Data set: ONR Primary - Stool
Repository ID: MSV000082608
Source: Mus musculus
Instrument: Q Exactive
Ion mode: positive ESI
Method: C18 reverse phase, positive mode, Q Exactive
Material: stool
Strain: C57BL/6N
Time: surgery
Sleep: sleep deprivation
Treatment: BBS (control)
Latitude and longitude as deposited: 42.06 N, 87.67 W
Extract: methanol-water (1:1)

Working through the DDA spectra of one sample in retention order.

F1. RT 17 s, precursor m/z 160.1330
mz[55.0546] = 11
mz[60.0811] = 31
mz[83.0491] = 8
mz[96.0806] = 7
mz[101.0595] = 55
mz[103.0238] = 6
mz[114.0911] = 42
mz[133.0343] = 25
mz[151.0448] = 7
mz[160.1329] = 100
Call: Composition C8H18NO2+; not identified further.
Peak formulas, by exact mass: 160.1329: C8H18NO2+ precursor; 114.0911: C6H12NO+ loss of C2H6O; 101.0595: C5H9O2+ loss of C3H9N; 96.0806: C6H10N+ loss of C2H8O2; 83.0491: C5H7O+ loss of C3H11NO; 60.0811: C3H10N+ loss of C5H8O2; 55.0546: C4H7+ loss of C4H11NO2

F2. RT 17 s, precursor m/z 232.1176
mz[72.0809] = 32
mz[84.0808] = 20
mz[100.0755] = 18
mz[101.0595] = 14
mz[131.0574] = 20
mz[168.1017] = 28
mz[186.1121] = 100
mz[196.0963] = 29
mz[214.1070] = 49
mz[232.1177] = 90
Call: Composition C10H18NO5+; not identified further.
Peak formulas, by exact mass: 232.1177: C10H18NO5+ precursor; 214.1070: C10H16NO4+ loss of H2O; 196.0963: C10H14NO3+ loss of 2 H2O; 186.1121: C9H16NO3+ loss of CH2O2; 168.1017: C9H14NO2+ loss of CH2O2 + H2O; 101.0595: C5H9O2+ loss of C5H9NO3; 100.0755: C5H10NO+ loss of C5H8O4; 84.0808: C5H10N+ loss of C5H8O5; 72.0809: C4H10N+ loss of C6H8O5

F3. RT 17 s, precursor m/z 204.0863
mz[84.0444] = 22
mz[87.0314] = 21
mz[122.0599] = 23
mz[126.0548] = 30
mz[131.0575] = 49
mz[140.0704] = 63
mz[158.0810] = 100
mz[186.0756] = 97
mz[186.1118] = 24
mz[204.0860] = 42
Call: Composition C8H14NO5+; not identified further.
Peak formulas, by exact mass: 204.0860: C8H14NO5+ precursor; 186.0756: C8H12NO4+ loss of H2O; 158.0810: C7H12NO3+ loss of CH2O2; 140.0704: C7H10NO2+ loss of CH2O2 + H2O; 126.0548: C6H8NO2+ loss of C2H6O3; 122.0599: C7H8NO+ loss of CH6O4; 84.0444: C4H6NO+ loss of C4H8O4

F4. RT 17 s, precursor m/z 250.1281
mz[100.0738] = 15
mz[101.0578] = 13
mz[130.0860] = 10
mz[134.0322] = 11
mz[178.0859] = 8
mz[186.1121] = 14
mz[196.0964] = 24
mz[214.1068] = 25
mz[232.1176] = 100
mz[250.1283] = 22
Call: Ion C10H20NO6+, likely [M+H]+ of C10H19NO6; structure open.
Possible structures for C10H19NO6 [M+H]+ (probability): 0.12 CC(C)C(NCC1(O)OCC(O)C1O)C(=O)O (in silico); 0.08 CC(C)C(NCC(=O)C(O)C(O)CO)C(=O)O; 0.80 not listed
Peak formulas, by exact mass: 250.1283: C10H20NO6+ precursor; 232.1176: C10H18NO5+ loss of H2O; 214.1068: C10H16NO4+ loss of 2 H2O; 196.0964: C10H14NO3+ loss of 3 H2O; 186.1121: C9H16NO3+ loss of CH2O2 + H2O; 178.0859: C10H12NO2+ loss of H8O4; 130.0860: C6H12NO2+ loss of C4H8O4

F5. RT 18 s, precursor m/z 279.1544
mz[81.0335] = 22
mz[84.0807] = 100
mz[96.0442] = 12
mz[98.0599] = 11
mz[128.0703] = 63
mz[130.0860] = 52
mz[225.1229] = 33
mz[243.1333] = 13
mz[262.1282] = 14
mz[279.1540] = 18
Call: Ion C11H23N2O6+, likely [M+H]+ of C11H22N2O6; structure open. Class: Carboxylic acids and derivatives.
Possible structures for C11H22N2O6 [M+H]+ (probability): 0.40 NC(CCCCNCC(=O)C(O)C(O)CO)C(=O)O; 0.23 NC(CCCCNCC1(O)OCC(O)C1O)C(=O)O; 0.37 not listed
Peak formulas, by exact mass: 279.1540: C11H23N2O6+ precursor; 262.1282: C11H20NO6+ loss of NH3; 243.1333: C11H19N2O4+ loss of 2 H2O; 225.1229: C11H17N2O3+ loss of 3 H2O; 130.0860: C6H12NO2+ loss of C5H11NO4; 128.0703: C6H10NO2+ loss of C5H13NO4; 98.0599: C5H8NO+ loss of C6H15NO5; 96.0442: C5H6NO+ loss of C6H17NO5; 84.0807: C5H10N+ loss of C6H13NO6; 81.0335: C5H5O+ loss of C6H18N2O5

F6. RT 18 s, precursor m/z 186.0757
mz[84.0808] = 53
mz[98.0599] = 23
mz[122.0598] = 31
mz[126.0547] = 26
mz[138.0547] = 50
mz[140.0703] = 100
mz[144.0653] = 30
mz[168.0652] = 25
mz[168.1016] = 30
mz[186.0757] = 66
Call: Composition C8H12NO4+; not identified further.
Peak formulas, by exact mass: 186.0757: C8H12NO4+ precursor; 168.0652: C8H10NO3+ loss of H2O; 144.0653: C6H10NO3+ loss of C2H2O; 140.0703: C7H10NO2+ loss of CH2O2; 138.0547: C7H8NO2+ loss of CH4O2; 126.0547: C6H8NO2+ loss of C2H4O2; 122.0598: C7H8NO+ loss of CH2O2 + H2O; 98.0599: C5H8NO+ loss of C3H4O3; 84.0808: C5H10N+ loss of C3H2O4

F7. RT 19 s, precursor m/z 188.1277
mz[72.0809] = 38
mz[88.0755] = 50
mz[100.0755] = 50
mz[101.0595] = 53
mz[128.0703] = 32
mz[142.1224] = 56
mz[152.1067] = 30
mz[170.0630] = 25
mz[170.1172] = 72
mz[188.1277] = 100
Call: Ion C9H18NO3+, likely [M+H]+ of C9H17NO3; structure open.
Peak formulas, by exact mass: 188.1277: C9H18NO3+ precursor; 170.1172: C9H16NO2+ loss of H2O; 152.1067: C9H14NO+ loss of 2 H2O; 142.1224: C8H16NO+ loss of CH2O2; 128.0703: C6H10NO2+ loss of C3H8O; 101.0595: C5H9O2+ loss of C4H9NO; 100.0755: C5H10NO+ loss of C4H8O2; 88.0755: C4H10NO+ loss of C5H8O2; 72.0809: C4H10N+ loss of C5H8O3

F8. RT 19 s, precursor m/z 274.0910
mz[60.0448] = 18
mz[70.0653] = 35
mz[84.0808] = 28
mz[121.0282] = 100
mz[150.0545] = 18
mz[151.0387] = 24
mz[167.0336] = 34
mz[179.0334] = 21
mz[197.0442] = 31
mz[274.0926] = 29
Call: Composition C11H16NO7+; not identified further. Class: Organooxygen compounds.
Peak formulas, by exact mass: 274.0926: C11H16NO7+ precursor; 197.0442: C9H9O5+ loss of C2H7NO2; 179.0334: C9H7O4+ loss of C2H9NO3; 167.0336: C8H7O4+ loss of C3H9NO3; 151.0387: C8H7O3+ loss of C3H9NO4; 150.0545: C8H8NO2+ loss of C3H8O5; 121.0282: C7H5O2+ loss of C4H11NO5; 84.0808: C5H10N+ loss of C6H6O7; 70.0653: C4H8N+; 60.0448: C2H6NO+

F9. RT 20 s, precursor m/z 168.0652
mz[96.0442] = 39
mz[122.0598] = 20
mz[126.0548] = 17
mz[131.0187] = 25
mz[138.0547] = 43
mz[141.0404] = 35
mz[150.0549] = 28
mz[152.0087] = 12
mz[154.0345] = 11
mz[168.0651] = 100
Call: Composition C8H10NO3+; not identified further.
Peak formulas, by exact mass: 168.0651: C8H10NO3+ precursor; 150.0549: C8H8NO2+ loss of H2O; 138.0547: C7H8NO2+ loss of CH2O; 126.0548: C6H8NO2+ loss of C2H2O; 122.0598: C7H8NO+ loss of CH2O2; 96.0442: C5H6NO+ loss of C3H4O2

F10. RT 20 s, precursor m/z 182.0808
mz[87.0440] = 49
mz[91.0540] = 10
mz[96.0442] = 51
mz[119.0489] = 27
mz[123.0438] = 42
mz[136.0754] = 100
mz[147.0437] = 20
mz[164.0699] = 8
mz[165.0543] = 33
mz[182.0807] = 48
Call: Formula C9H11NO3, ion [M+H]+. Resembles Tyrosine (NC(Cc1ccc(O)cc1)C(=O)O) but not peak for peak; possibly an isomer.
Peak formulas, by exact mass: 182.0807: C9H12NO3+ precursor; 165.0543: C9H9O3+ loss of NH3; 147.0437: C9H7O2+ loss of H2O + NH3; 136.0754: C8H10NO+ loss of CH2O2; 123.0438: C7H7O2+ loss of C2H5NO; 119.0489: C8H7O+ loss of CH5NO2; 91.0540: C7H7+ loss of C2H5NO3

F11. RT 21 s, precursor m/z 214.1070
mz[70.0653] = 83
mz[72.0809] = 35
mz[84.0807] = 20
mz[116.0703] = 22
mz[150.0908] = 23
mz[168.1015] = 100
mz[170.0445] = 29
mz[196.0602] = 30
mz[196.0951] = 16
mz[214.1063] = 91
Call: Composition C10H16NO4+; not identified further.
Peak formulas, by exact mass: 214.1063: C10H16NO4+ precursor; 170.0445: C7H8NO4+ loss of C3H8; 168.1015: C9H14NO2+ loss of CH2O2; 150.0908: C9H12NO+ loss of CH2O2 + H2O; 116.0703: C5H10NO2+ loss of C5H6O2; 84.0807: C5H10N+ loss of C5H6O4; 72.0809: C4H10N+ loss of C6H6O4; 70.0653: C4H8N+ loss of C6H8O4

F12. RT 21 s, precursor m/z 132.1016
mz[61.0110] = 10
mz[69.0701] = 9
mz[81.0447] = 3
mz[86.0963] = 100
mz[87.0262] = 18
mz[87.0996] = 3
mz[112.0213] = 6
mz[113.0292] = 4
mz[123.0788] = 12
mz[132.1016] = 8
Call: Ion C6H14NO2+, likely [M+H]+ of C6H13NO2; structure open.
Possible structures for C6H13NO2 [M+H]+ (probability): 0.29 Leucine, CC(C)CC(N)C(=O)O; 0.13 Isoleucine, CCC(C)C(N)C(=O)O; 0.03 Norleucine, CCCCC(N)C(=O)O; 0.55 not listed
Peak formulas, by exact mass: 132.1016: C6H14NO2+ precursor; 86.0963: C5H12N+ loss of CH2O2; 69.0701: C5H9+ loss of CH5NO2

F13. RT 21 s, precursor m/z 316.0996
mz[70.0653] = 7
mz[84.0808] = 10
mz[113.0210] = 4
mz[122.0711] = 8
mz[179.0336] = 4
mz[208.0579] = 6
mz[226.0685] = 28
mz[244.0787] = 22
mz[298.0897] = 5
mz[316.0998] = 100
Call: Formula C11H19NO8, ion [M+Na]+. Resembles N-Acetylmuramic Acid (CC(=O)NC1C(O)OC(CO)C(O)C1OC(C)C(=O)O) but not peak for peak; possibly an isomer.
Peak formulas, by exact mass: 316.0998: C11H19NNaO8+ precursor; 298.0897: C11H17NNaO7+ loss of H2O; 244.0787: C8H15NNaO6+ loss of C3H4O2; 226.0685: C8H13NNaO5+ loss of C3H6O3; 208.0579: C8H11NNaO4+ loss of C3H8O4; 113.0210: C3H6NaO3+

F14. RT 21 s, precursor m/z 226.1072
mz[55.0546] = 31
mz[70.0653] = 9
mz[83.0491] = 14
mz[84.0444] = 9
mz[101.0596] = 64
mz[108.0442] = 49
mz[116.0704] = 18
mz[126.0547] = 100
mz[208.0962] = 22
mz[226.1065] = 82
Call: Composition C11H16NO4+; not identified further.
Peak formulas, by exact mass: 226.1065: C11H16NO4+ precursor; 208.0962: C11H14NO3+ loss of H2O; 126.0547: C6H8NO2+ loss of C5H8O2; 116.0704: C5H10NO2+ loss of C6H6O2; 108.0442: C6H6NO+ loss of C5H10O3; 101.0596: C5H9O2+ loss of C6H7NO2; 84.0444: C4H6NO+ loss of C7H10O3; 83.0491: C5H7O+ loss of C6H9NO3; 70.0653: C4H8N+ loss of C7H8O4; 55.0546: C4H7+ loss of C7H9NO4

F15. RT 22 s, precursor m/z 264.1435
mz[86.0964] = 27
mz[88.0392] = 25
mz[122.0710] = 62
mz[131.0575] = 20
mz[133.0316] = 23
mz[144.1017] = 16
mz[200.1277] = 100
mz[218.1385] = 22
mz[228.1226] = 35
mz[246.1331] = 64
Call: Ion C11H22NO6+, likely [M+H]+ of C11H21NO6; structure open.
Possible structures for C11H21NO6 [M+H]+ (probability): 0.19 CC(C)CC(NCC(=O)C(O)C(O)CO)C(=O)O; 0.06 CC(C)CC(NCC1(O)OCC(O)C1O)C(=O)O (in silico); 0.75 not listed
Peak formulas, by exact mass: 246.1331: C11H20NO5+ loss of H2O; 228.1226: C11H18NO4+ loss of 2 H2O; 218.1385: C10H20NO4+ loss of CH2O2; 200.1277: C10H18NO3+ loss of CH2O2 + H2O; 144.1017: C7H14NO2+ loss of C4H8O4; 88.0392: C3H6NO2+ loss of C8H16O4; 86.0964: C5H12N+ loss of C6H10O6

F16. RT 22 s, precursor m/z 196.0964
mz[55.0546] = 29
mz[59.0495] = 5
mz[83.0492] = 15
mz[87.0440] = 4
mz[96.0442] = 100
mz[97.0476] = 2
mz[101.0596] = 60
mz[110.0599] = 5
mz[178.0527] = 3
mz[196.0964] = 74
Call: Composition C10H14NO3+; not identified further.
Peak formulas, by exact mass: 196.0964: C10H14NO3+ precursor; 110.0599: C6H8NO+ loss of C4H6O2; 101.0596: C5H9O2+ loss of C5H5NO; 96.0442: C5H6NO+ loss of C5H8O2; 87.0440: C4H7O2+ loss of C6H7NO; 83.0492: C5H7O+ loss of C5H7NO2; 59.0495: C3H7O+ loss of C7H7NO2; 55.0546: C4H7+ loss of C6H7NO3

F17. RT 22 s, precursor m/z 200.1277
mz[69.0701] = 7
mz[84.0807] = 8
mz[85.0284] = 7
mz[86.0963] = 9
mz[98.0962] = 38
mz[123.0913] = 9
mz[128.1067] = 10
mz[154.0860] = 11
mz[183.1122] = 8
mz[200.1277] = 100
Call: Composition C10H18NO3+; not identified further.
Peak formulas, by exact mass: 200.1277: C10H18NO3+ precursor; 154.0860: C8H12NO2+ loss of C2H6O; 128.1067: C7H14NO+ loss of C3H4O2; 98.0962: C6H12N+ loss of C4H6O3; 86.0963: C5H12N+ loss of C5H6O3; 85.0284: C4H5O2+ loss of C6H13NO; 84.0807: C5H10N+ loss of C5H8O3; 69.0701: C5H9+ loss of C5H9NO3

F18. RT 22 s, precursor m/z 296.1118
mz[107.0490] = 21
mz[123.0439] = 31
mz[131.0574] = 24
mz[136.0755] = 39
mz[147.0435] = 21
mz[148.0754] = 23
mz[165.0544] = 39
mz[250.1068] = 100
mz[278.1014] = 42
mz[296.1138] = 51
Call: Composition C14H18NO6+; not identified further.
Peak formulas, by exact mass: 296.1138: C14H18NO6+ precursor; 278.1014: C14H16NO5+ loss of H2O; 250.1068: C13H16NO4+ loss of CH2O2; 165.0544: C9H9O3+ loss of C5H9NO3; 148.0754: C9H10NO+ loss of C5H8O5; 147.0435: C9H7O2+ loss of C5H11NO4; 136.0755: C8H10NO+ loss of C6H8O5; 123.0439: C7H7O2+ loss of C7H11NO4; 107.0490: C7H7O+ loss of C7H11NO5

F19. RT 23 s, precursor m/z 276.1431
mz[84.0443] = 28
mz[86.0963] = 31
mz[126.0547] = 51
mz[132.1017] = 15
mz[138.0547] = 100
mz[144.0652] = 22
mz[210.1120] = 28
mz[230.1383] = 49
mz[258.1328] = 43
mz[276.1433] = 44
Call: Composition C12H22NO6+; not identified further.
Possible structures for C12H23NO7 [M+H-H2O]+ (probability): 0.25 CC(C)CC(NC(C=O)C(O)C(O)C(O)CO)C(=O)O; 0.06 CC(C)CC(NCC(=O)C(O)C(O)C(O)CO)C(=O)O; 0.69 not listed
Peak formulas, by exact mass: 276.1433: C12H22NO6+ precursor; 258.1328: C12H20NO5+ loss of H2O; 230.1383: C11H20NO4+ loss of CH2O2; 210.1120: C11H16NO3+ loss of CH6O3; 144.0652: C6H10NO3+ loss of C6H12O3; 138.0547: C7H8NO2+ loss of C5H14O4; 132.1017: C6H14NO2+ loss of C6H8O4; 126.0547: C6H8NO2+ loss of C6H14O4; 86.0963: C5H12N+ loss of C7H10O6; 84.0443: C4H6NO+ loss of C8H16O5

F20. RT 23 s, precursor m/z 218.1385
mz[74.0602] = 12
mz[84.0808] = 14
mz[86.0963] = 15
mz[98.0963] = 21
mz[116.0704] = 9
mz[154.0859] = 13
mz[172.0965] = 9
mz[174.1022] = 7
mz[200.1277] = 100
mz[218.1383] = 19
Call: Composition C10H20NO4+; not identified further.
Peak formulas, by exact mass: 218.1383: C10H20NO4+ precursor; 200.1277: C10H18NO3+ loss of H2O; 172.0965: C8H14NO3+ loss of C2H6O; 154.0859: C8H12NO2+ loss of C2H8O2; 116.0704: C5H10NO2+ loss of C5H10O2; 98.0963: C6H12N+ loss of C4H8O4; 86.0963: C5H12N+ loss of C5H8O4; 84.0808: C5H10N+ loss of C5H10O4; 74.0602: C3H8NO+ loss of C7H12O3

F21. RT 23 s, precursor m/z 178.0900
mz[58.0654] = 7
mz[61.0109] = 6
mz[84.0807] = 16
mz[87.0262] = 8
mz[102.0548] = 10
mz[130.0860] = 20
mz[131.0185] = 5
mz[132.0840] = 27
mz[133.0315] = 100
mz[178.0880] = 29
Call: Ion C7H16NO2S+, likely [M+H]+ of C7H15NO2S; structure open.
Possible structures for C7H15NO2S [M+H]+ (probability): 0.35 2-(dimethylamino)-4-methylsulfanylbutanoic acid, CSCCC(C(=O)O)N(C)C; 0.06 2-(ethylamino)-4-methylsulfanylbutanoic acid, CCNC(CCSC)C(=O)O; 0.59 not listed
Peak formulas, by exact mass: 178.0880: C7H16NO2S+ precursor; 133.0315: C5H9O2S+ loss of C2H7N; 132.0840: C6H14NS+ loss of CH2O2; 130.0860: C6H12NO2+ loss of CH4S; 102.0548: C4H8NO2+ loss of C3H8S; 87.0262: C4H7S+ loss of C3H9NO2; 84.0807: C5H10N+ loss of C2H6O2S; 61.0109: C2H5S+ loss of C5H11NO2; 58.0654: C3H8N+ loss of C4H8O2S

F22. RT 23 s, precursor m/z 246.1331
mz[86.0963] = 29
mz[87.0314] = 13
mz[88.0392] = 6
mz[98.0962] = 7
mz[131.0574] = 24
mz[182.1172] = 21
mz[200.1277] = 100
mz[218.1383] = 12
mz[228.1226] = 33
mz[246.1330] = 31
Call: Composition C11H20NO5+; not identified further. Class: Carboxylic acids and derivatives.
Peak formulas, by exact mass: 246.1330: C11H20NO5+ precursor; 228.1226: C11H18NO4+ loss of H2O; 218.1383: C10H20NO4+ loss of CO; 200.1277: C10H18NO3+ loss of CH2O2; 182.1172: C10H16NO2+ loss of CH2O2 + H2O; 98.0962: C6H12N+ loss of C5H8O5; 88.0392: C3H6NO2+ loss of C8H14O3; 86.0963: C5H12N+ loss of C6H8O5

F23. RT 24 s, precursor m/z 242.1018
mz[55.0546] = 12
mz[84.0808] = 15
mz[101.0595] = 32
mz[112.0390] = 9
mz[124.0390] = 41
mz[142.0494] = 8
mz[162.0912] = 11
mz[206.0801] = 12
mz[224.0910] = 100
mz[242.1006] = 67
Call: Composition C11H16NO5+; not identified further.
Peak formulas, by exact mass: 242.1006: C11H16NO5+ precursor; 224.0910: C11H14NO4+ loss of H2O; 206.0801: C11H12NO3+ loss of 2 H2O; 162.0912: C10H12NO+ loss of CH4O4; 142.0494: C6H8NO3+ loss of C5H8O2; 124.0390: C6H6NO2+ loss of C5H10O3; 112.0390: C5H6NO2+ loss of C6H10O3; 101.0595: C5H9O2+ loss of C6H7NO3; 84.0808: C5H10N+ loss of C6H6O5; 55.0546: C4H7+ loss of C7H9NO5

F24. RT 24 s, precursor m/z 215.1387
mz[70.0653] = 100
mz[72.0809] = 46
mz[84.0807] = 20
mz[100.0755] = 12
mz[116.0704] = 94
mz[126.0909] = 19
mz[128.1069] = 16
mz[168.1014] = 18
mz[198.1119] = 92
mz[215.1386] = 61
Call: Ion C10H19N2O3+, likely [M+H]+ of C10H18N2O3; structure open.
Possible structures for C10H18N2O3 [M+H]+ (probability): 0.07 1-(4-amino-2-methylbutanoyl)pyrrolidine-2-carboxylic acid, CC(CCN)C(=O)N1CCCC1C(=O)O; 0.06 1-(5-aminopentanoyl)pyrrolidine-2-carboxylic acid, NCCCCC(=O)N1CCCC1C(=O)O (in silico); 0.87 not listed
Peak formulas, by exact mass: 215.1386: C10H19N2O3+ precursor; 198.1119: C10H16NO3+ loss of NH3; 168.1014: C9H14NO2+ loss of CH5NO; 128.1069: C7H14NO+ loss of C3H5NO2; 126.0909: C7H12NO+ loss of C3H7NO2; 116.0704: C5H10NO2+ loss of C5H9NO; 100.0755: C5H10NO+ loss of C5H9NO2; 84.0807: C5H10N+ loss of C5H9NO3; 72.0809: C4H10N+ loss of C6H9NO3; 70.0653: C4H8N+ loss of C6H11NO3

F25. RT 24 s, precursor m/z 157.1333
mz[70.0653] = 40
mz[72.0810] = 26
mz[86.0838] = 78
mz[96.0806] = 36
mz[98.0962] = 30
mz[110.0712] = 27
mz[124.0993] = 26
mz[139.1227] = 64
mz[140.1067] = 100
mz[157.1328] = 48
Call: Ion C8H17N2O+, likely [M+H]+ of C8H16N2O; structure open.
Peak formulas, by exact mass: 157.1328: C8H17N2O+ precursor; 140.1067: C8H14NO+ loss of NH3; 139.1227: C8H15N2+ loss of H2O; 98.0962: C6H12N+ loss of C2H5NO; 96.0806: C6H10N+ loss of C2H7NO; 72.0810: C4H10N+ loss of C4H7NO; 70.0653: C4H8N+ loss of C4H9NO

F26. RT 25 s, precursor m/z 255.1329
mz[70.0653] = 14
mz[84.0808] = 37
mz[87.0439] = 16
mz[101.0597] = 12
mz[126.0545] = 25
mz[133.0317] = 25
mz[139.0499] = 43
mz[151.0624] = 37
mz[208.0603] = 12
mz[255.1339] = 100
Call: Ion C12H19N2O4+, likely [M+H]+ of C12H18N2O4; structure open.
Possible structures for C12H18N2O4 [M+H]+ (probability): 0.17 Pyridosine, Cc1cc(=O)c(O)cn1CCCCC(N)C(=O)O; 0.07 Furosine, NC(CCCCNCC(=O)c1ccco1)C(=O)O; 0.04 Cc1c(O)c(=O)ccn1CCCCC(N)C(=O)O; 0.72 not listed
Peak formulas, by exact mass: 255.1339: C12H19N2O4+ precursor; 151.0624: C8H9NO2+•; 139.0499: C6H7N2O2+ loss of C6H12O2; 126.0545: C6H8NO2+ loss of C6H11NO2; 101.0597: C5H9O2+ loss of C7H10N2O2; 87.0439: C4H7O2+ loss of C8H12N2O2; 84.0808: C5H10N+ loss of C7H9NO4; 70.0653: C4H8N+ loss of C8H11NO4

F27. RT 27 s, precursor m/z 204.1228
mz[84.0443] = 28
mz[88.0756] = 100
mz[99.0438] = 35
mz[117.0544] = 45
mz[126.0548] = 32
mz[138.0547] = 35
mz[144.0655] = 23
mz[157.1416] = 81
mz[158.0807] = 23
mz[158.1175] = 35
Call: Composition C9H18NO4+; not identified further.
Peak formulas, by exact mass: 158.1175: C8H16NO2+ loss of CH2O2; 158.0807: C7H12NO3+ loss of C2H6O; 144.0655: C6H10NO3+ loss of C3H8O; 138.0547: C7H8NO2+ loss of C2H10O2; 126.0548: C6H8NO2+ loss of C3H10O2; 117.0544: C5H9O3+ loss of C4H9NO; 99.0438: C5H7O2+ loss of C4H11NO2; 88.0756: C4H10NO+ loss of C5H8O3; 84.0443: C4H6NO+ loss of C5H12O3

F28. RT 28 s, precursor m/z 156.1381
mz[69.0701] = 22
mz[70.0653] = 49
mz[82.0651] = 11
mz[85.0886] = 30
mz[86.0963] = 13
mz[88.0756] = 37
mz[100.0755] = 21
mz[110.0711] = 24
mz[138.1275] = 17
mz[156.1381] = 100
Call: Ion C9H18NO+, likely [M+H]+ of C9H17NO; structure open.
Peak formulas, by exact mass: 156.1381: C9H18NO+ precursor; 138.1275: C9H16N+ loss of H2O; 100.0755: C5H10NO+ loss of C4H8; 88.0756: C4H10NO+ loss of C5H8; 86.0963: C5H12N+ loss of C4H6O; 82.0651: C5H8N+ loss of C4H10O; 70.0653: C4H8N+ loss of C5H10O; 69.0701: C5H9+ loss of C4H9NO

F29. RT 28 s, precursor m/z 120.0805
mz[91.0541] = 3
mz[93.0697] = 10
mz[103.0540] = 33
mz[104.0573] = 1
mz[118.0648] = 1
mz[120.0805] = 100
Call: Composition C8H10N+; not identified further.
Peak formulas, by exact mass: 120.0805: C8H10N+ precursor; 103.0540: C8H7+ loss of NH3; 93.0697: C7H9+ loss of HCN; 91.0541: C7H7+ loss of CH3N

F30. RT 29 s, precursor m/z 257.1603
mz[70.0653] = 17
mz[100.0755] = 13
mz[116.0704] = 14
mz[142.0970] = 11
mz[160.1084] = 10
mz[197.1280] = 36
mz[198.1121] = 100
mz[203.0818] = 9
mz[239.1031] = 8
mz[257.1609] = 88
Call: Ion C11H21N4O3+, likely [M+H]+ of C11H20N4O3; structure open.
Possible structures for C11H20N4O3 [M+H]+ (probability): 0.20 N=C(N)NCCCCC(=O)N1CCCC1C(=O)O (in silico); 0.80 not listed
Peak formulas, by exact mass: 257.1609: C11H21N4O3+ precursor; 198.1121: C10H16NO3+ loss of CH5N3; 197.1280: C10H17N2O2+ loss of CH4N2O; 160.1084: C6H14N3O2+ loss of C5H7NO; 142.0970: C6H12N3O+ loss of C5H9NO2; 116.0704: C5H10NO2+ loss of C6H11N3O; 100.0755: C5H10NO+ loss of C6H11N3O2; 70.0653: C4H8N+ loss of C7H13N3O3

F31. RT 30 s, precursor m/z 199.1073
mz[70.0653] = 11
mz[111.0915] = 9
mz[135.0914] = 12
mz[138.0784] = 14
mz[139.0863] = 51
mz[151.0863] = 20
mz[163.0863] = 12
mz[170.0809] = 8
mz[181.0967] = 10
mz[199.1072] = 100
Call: Composition C9H15N2O3+; not identified further.
Peak formulas, by exact mass: 199.1072: C9H15N2O3+ precursor; 181.0967: C9H13N2O2+ loss of H2O; 170.0809: C8H12NO3+ loss of CH3N; 163.0863: C9H11N2O+ loss of 2 H2O; 151.0863: C8H11N2O+ loss of CH4O2; 139.0863: C7H11N2O+ loss of C2H4O2; 138.0784: C7H10N2O+•; 135.0914: C8H11N2+ loss of CH2O2 + H2O; 111.0915: C6H11N2+ loss of C3H4O3; 70.0653: C4H8N+ loss of C5H7NO3

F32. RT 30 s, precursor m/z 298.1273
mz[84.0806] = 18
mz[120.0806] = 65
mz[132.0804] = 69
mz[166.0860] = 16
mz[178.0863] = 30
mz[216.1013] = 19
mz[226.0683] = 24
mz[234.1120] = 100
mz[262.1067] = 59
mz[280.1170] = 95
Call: Ion C14H20NO6+, likely [M+H]+ of C14H19NO6; structure open.
Possible structures for C14H19NO6 [M+H]+ (probability): 0.24 O=C(O)C(Cc1ccccc1)NCC1(O)OCC(O)C1O; 0.19 O=C(O)C(Cc1ccccc1)NCC(=O)C(O)C(O)CO; 0.57 not listed
Peak formulas, by exact mass: 280.1170: C14H18NO5+ loss of H2O; 262.1067: C14H16NO4+ loss of 2 H2O; 234.1120: C13H16NO3+ loss of CH2O2 + H2O; 216.1013: C13H14NO2+ loss of CH6O4; 178.0863: C10H12NO2+ loss of C4H8O4; 166.0860: C9H12NO2+ loss of C5H8O4; 132.0804: C9H10N+ loss of C5H10O6; 120.0806: C8H10N+ loss of C6H10O6; 84.0806: C5H10N+

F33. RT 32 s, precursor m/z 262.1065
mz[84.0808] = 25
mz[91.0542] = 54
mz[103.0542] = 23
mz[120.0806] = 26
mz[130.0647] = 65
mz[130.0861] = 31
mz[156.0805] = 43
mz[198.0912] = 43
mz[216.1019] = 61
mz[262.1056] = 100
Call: Composition C14H16NO4+; not identified further.
Peak formulas, by exact mass: 262.1056: C14H16NO4+ precursor; 216.1019: C13H14NO2+ loss of CH2O2; 198.0912: C13H12NO+ loss of CH2O2 + H2O; 156.0805: C11H10N+ loss of C3H6O4; 130.0861: C6H12NO2+ loss of C8H4O2; 130.0647: C9H8N+ loss of C5H8O4; 120.0806: C8H10N+ loss of C6H6O4; 103.0542: C8H7+ loss of C6H9NO4; 91.0542: C7H7+ loss of C7H9NO4; 84.0808: C5H10N+ loss of C9H6O4

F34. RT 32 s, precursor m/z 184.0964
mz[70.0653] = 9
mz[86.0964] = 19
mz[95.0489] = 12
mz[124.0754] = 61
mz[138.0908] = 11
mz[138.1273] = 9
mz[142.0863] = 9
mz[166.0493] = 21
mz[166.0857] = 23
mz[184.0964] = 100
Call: Composition C9H14NO3+; not identified further. Possibly formed in the source.
Peak formulas, by exact mass: 184.0964: C9H14NO3+ precursor; 166.0857: C9H12NO2+ loss of H2O; 142.0863: C7H12NO2+ loss of C2H2O; 138.0908: C8H12NO+ loss of CH2O2; 124.0754: C7H10NO+ loss of C2H4O2; 95.0489: C6H7O+ loss of C3H7NO2; 86.0964: C5H12N+ loss of C4H2O3; 70.0653: C4H8N+ loss of C5H6O3

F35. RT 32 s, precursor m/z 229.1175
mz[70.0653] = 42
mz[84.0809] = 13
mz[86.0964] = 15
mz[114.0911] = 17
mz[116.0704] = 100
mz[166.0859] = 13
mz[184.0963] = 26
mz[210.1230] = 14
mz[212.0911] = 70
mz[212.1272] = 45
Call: Ion C10H17N2O4+, likely [M+H]+ of C10H16N2O4; structure open. Class: Carboxylic acids and derivatives.
Possible structures for C10H16N2O4 [M+H]+ (probability): 0.33 CC(CC(N)=O)C(=O)N1CCCC1C(=O)O; 0.03 NC(=O)CCCC(=O)N1CCCC1C(=O)O (in silico); 0.64 not listed
Peak formulas, by exact mass: 212.0911: C10H14NO4+ loss of NH3; 184.0963: C9H14NO3+ loss of CH3NO; 166.0859: C9H12NO2+ loss of CH5NO2; 116.0704: C5H10NO2+ loss of C5H7NO2; 114.0911: C6H12NO+ loss of C4H5NO3; 86.0964: C5H12N+ loss of C5H5NO4; 84.0809: C5H10N+ loss of C5H7NO4; 70.0653: C4H8N+ loss of C6H9NO4

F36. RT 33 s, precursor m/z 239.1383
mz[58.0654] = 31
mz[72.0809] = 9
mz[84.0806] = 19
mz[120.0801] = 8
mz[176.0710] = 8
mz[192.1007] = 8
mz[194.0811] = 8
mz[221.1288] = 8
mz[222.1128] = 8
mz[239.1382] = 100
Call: Composition C12H19N2O3+; not identified further.
Peak formulas, by exact mass: 239.1382: C12H19N2O3+ precursor; 222.1128: C12H16NO3+ loss of NH3; 221.1288: C12H17N2O2+ loss of H2O; 194.0811: C10H12NO3+ loss of C2H7N; 192.1007: C11H14NO2+ loss of CH5NO; 176.0710: C10H10NO2+ loss of C2H9NO; 120.0801: C8H10N+ loss of C4H9NO3; 84.0806: C5H10N+ loss of C7H9NO3; 72.0809: C4H10N+ loss of C8H9NO3; 58.0654: C3H8N+ loss of C9H11NO3

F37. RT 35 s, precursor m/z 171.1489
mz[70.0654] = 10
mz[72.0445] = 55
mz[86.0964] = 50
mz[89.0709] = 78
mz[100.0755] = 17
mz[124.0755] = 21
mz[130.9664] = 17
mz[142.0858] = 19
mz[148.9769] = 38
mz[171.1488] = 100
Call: Ion C9H19N2O+, likely [M+H]+ of C9H18N2O; structure open.
Possible structures for C9H18N2O [M+H]+ (probability): 0.10 3-Cyclohexyl-1,1-dimethylurea, CN(C)C(=O)NC1CCCCC1; 0.90 not listed
Peak formulas, by exact mass: 171.1488: C9H19N2O+ precursor; 100.0755: C5H10NO+ loss of C4H9N; 89.0709: C3H9N2O+ loss of C6H10; 86.0964: C5H12N+ loss of C4H7NO; 72.0445: C3H6NO+ loss of C6H13N; 70.0654: C4H8N+ loss of C5H11NO

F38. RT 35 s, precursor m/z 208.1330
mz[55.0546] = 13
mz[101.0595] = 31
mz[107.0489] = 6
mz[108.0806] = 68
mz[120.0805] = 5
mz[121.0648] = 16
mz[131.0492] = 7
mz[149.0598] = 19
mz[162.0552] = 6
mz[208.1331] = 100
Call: Composition C12H18NO2+; not identified further.
Peak formulas, by exact mass: 208.1331: C12H18NO2+ precursor; 149.0598: C9H9O2+ loss of C3H9N; 131.0492: C9H7O+ loss of C3H11NO; 121.0648: C8H9O+ loss of C4H9NO; 120.0805: C8H10N+ loss of C4H8O2; 108.0806: C7H10N+ loss of C5H8O2; 107.0489: C7H7O+ loss of C5H11NO; 101.0595: C5H9O2+ loss of C7H9N; 55.0546: C4H7+ loss of C8H11NO2
